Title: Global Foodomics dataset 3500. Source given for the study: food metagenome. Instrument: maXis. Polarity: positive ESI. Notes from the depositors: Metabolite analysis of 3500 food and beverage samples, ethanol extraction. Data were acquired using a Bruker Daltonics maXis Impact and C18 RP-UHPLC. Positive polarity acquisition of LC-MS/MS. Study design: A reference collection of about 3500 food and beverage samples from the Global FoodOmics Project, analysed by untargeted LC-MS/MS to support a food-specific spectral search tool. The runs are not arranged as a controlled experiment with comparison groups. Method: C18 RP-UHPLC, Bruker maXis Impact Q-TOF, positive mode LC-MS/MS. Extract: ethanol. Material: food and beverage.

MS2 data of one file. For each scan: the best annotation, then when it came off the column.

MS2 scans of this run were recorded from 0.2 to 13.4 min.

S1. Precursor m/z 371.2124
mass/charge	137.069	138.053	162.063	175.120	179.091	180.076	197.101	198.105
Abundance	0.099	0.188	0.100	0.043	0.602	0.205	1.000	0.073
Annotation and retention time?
Composition C12H28N8NaO4+; not identified further. Class: Carboxylic acids and derivatives. Eluted at 0.23 min.

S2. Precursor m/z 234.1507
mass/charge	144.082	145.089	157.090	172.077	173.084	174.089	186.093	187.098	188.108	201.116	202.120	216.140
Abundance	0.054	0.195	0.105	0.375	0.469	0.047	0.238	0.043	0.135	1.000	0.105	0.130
annotation	C10H10N+ (C4H10O2 lost)	-	-	C11H10NO+ (C3H10O lost)	-	-	C12H12NO+ (C2H8O lost)	-	C12H14NO+ (C2H6O lost)	-	-	C14H18NO+ (H2O lost)
What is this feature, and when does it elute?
Composition C14H20NO2+; not identified further. Class: Indoles and derivatives. Eluted at 3.96 min.

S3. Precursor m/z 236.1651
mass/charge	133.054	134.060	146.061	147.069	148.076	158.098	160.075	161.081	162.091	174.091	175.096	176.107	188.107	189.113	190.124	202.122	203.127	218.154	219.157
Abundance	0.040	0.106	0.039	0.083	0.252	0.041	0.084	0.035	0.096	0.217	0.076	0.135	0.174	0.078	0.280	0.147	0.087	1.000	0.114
annotation	-	C8H8NO+	-	-	C9H10NO+ (C5H12O lost)	C11H12N+ (C3H10O2 lost)	-	-	C10H12NO+ (C4H10O lost)	C11H12NO+ (C3H10O lost)	-	C11H14NO+ (C3H8O lost)	C12H14NO+ (C2H8O lost)	-	C12H16NO+ (C2H6O lost)	C13H16NO+ (CH6O lost)	-	C14H20NO+ (H2O lost)	-
Which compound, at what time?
Likely formula C14H21NO2 ([M+H]+, ion C14H22NO2+). Eluted at 3.23 min.

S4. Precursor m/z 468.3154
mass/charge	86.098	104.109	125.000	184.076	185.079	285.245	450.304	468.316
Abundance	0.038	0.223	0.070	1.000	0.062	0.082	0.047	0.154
annotation	-	C5H14NO+	C2H6O4P+	C12H10NO+	-	C17H33O3+	C22H45NO6P+ (H2O lost)	C22H47NO7P+ (precursor)
What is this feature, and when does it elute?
Composition C22H47NO7P+; not identified further. Class: Glycerophospholipids. Eluted at 6.41 min.

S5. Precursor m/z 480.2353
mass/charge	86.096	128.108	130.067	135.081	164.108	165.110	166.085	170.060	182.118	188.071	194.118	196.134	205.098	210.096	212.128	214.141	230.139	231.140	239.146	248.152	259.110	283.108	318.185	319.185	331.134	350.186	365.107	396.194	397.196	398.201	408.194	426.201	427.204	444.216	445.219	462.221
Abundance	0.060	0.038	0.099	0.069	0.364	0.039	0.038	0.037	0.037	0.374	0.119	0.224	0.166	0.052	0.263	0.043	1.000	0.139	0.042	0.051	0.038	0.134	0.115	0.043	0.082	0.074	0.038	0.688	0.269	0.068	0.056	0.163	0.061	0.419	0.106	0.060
annotation	C5H12N+	-	C9H8N+	C9H11O+	C10H14NO+	-	-	-	-	C11H10NO2+	C11H16NO2+	C11H18NO2+	C11H13N2O2+	C7H16NO6+	C11H18NO3+	-	C11H20NO4+	-	C17H19O+	-	-	-	C17H24N3O3+	-	C22H19O3+	-	-	C22H26N3O4+ (CH8O4 lost)	-	-	C23H26N3O4+ (H8O4 lost)	-	-	C23H30N3O6+ (2 H2O lost)	-	C23H32N3O7+ (H2O lost)
Annotation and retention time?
Likely formula C23H33N3O8 ([M+H]+, ion C23H34N3O8+). Class: Carboxylic acids and derivatives. Eluted at 3.55 min.
Possible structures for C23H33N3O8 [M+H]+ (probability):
  CC(C)CC(NCC(=O)C(O)C(O)C(O)CO)C(=O)NC(Cc1c[nH]c2ccccc12)C(=O)O (in silico) 0.15
  CCC(C)C(NCC(=O)C(O)C(O)C(O)CO)C(=O)NC(Cc1c[nH]c2ccccc12)C(=O)O (in silico) 0.04
  something else 0.81

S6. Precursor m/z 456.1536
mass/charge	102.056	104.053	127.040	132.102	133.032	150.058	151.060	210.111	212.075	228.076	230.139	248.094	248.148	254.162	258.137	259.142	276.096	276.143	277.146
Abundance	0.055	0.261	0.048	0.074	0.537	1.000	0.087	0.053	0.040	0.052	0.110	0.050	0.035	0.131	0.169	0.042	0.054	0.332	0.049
annotation	C4H8NO2+	C4H10NS+	C6H7O3+	C6H14NO2+	C5H9O2S+	C5H12NO2S+	-	-	-	-	C11H20NO4+	-	-	C10H24NO6+	C12H20NO5+	-	C7H18NO10+	-	-
Annotation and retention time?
Composition C17H30NO11S+; not identified further. This ion alone may not settle the call. Eluted at 0.39 min.

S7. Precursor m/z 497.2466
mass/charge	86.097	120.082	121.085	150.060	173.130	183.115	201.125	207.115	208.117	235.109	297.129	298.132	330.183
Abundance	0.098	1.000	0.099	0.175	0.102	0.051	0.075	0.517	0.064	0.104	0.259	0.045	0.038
annotation	C5H12N+	C8H10N+	-	C5H12NO2S+	C8H17N2O2+	C9H15N2O2+	C9H17N2O3+	-	-	C12H15N2O3+	C14H21N2O3S+	-	-
Which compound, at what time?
Likely formula C23H36N4O6S ([M+H]+, ion C23H37N4O6S+). Class: Polypeptides. Eluted at 4.07 min.
Possible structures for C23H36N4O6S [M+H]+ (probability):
  CSCCC(NC(=O)C(Cc1ccccc1)NC(=O)C(CO)NC(=O)C(N)CC(C)C)C(=O)O (in silico) 0.17
  CCC(C)C(N)C(=O)NC(CO)C(=O)NC(Cc1ccccc1)C(=O)NC(CCSC)C(=O)O (in silico) 0.06
  something else 0.77

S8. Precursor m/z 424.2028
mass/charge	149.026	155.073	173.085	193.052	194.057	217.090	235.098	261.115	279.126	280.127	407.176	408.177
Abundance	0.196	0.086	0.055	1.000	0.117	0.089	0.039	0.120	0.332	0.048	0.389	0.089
annotation	C8H5O3+	-	-	-	-	-	-	-	-	-	C21H27O8+ (NH3 lost)	-
Identity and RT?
Composition C21H30NO8+; not identified further. Class: Carboxylic acids and derivatives. Eluted at 6.66 min.

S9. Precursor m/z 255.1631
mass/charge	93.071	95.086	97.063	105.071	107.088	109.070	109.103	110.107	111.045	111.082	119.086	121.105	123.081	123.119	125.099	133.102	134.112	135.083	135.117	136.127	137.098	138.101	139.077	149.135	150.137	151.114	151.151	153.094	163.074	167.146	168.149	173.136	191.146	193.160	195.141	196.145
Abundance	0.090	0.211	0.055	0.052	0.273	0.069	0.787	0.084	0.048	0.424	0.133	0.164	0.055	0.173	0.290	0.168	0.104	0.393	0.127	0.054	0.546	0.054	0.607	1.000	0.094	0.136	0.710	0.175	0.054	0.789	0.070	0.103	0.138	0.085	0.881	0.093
annotation	C7H9+	C7H11+	-	C8H9+	-	-	C8H13+	-	C6H7O2+	C7H11O+	C9H11+	-	C8H11O+	C9H15+	-	C10H13+	-	-	C10H15+	-	C9H13O+	-	C8H11O2+	C11H17+	-	C10H15O+	-	-	-	-	-	-	C13H19O+ (CH2O2 + H2O lost)	C13H21O+ (CH2O3 lost)	C12H19O2+ (C2H4O2 lost)	-
Identity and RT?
Composition C14H23O4+; not identified further. Eluted at 5.51 min.

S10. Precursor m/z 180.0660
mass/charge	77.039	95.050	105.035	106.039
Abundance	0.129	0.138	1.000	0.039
annotation	C6H5+	C6H7O+ (C3H3NO2 lost)	C7H5O+ (C2H5NO2 lost)	-
Which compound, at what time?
Composition C9H10NO3+; not identified further. Class: Benzene and substituted derivatives. Eluted at 1.55 min.

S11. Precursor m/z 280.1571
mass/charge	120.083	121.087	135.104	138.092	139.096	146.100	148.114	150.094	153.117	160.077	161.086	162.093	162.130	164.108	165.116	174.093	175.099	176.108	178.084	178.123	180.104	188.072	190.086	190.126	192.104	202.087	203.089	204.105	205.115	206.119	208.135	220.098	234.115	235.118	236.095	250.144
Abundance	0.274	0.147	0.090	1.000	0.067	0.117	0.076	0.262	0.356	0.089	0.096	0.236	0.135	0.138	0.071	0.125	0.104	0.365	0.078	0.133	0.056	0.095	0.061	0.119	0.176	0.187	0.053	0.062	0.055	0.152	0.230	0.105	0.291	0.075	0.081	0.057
annotation	C8H10N+	C5H13O3+	-	C8H12NO+	-	-	C10H14N+	-	-	C10H10NO+	-	C10H12NO+	C11H16N+	C10H14NO+	-	C11H12NO+	-	C11H14NO+	-	C11H16NO+	C10H14NO2+	-	C11H12NO2+ (C4H10O2 lost)	-	C11H14NO2+ (C4H8O2 lost)	C12H12NO2+ (C3H10O2 lost)	-	C12H14NO2+ (C3H8O2 lost)	-	C12H16NO2+ (C3H6O2 lost)	C12H18NO2+ (C3H4O2 lost)	C12H14NO3+ (C3H8O lost)	C13H16NO3+ (C2H6O lost)	-	C12H14NO4+ (C3H8 lost)	C14H20NO3+ (CH2O lost)
Identity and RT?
Composition C15H22NO4+; not identified further. Eluted at 4.24 min.

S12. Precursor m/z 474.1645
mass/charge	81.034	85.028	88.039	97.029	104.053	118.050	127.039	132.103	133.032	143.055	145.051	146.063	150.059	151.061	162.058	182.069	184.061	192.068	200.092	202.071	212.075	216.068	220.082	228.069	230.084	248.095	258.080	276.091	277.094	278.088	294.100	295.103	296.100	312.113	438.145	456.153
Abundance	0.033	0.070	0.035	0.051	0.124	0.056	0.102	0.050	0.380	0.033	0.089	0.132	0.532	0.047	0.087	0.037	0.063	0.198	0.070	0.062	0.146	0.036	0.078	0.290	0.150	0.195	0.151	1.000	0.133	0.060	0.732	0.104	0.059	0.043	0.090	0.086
annotation	-	C4H5O2+	-	C5H5O2+	C4H10NS+	C4H8NO3+	C6H7O3+	C6H14NO2+	C5H9O2S+	-	C6H9O4+	C6H12NOS+	C5H12NO2S+	-	C6H12NO2S+	-	C8H10NO4+	-	C9H14NO4+	-	C10H14NO2S+	-	-	C10H14NO3S+	-	-	-	-	-	-	C11H20NO6S+	-	-	C11H22NO7S+	C17H28NO10S+ (2 H2O lost)	C17H30NO11S+ (H2O lost)
Which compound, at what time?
Likely formula C17H31NO12S ([M+H]+, ion C17H32NO12S+). Eluted at 0.38 min.
Possible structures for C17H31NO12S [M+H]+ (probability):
  CSCCC(NC1OC(CO)C(OC2OC(CO)C(O)C(O)C2O)C(O)C1O)C(=O)O 0.20
  CSCCC(NCC1(O)OC(CO)C(OC2OC(CO)C(O)C(O)C2O)C1O)C(=O)O 0.04
  something else 0.76
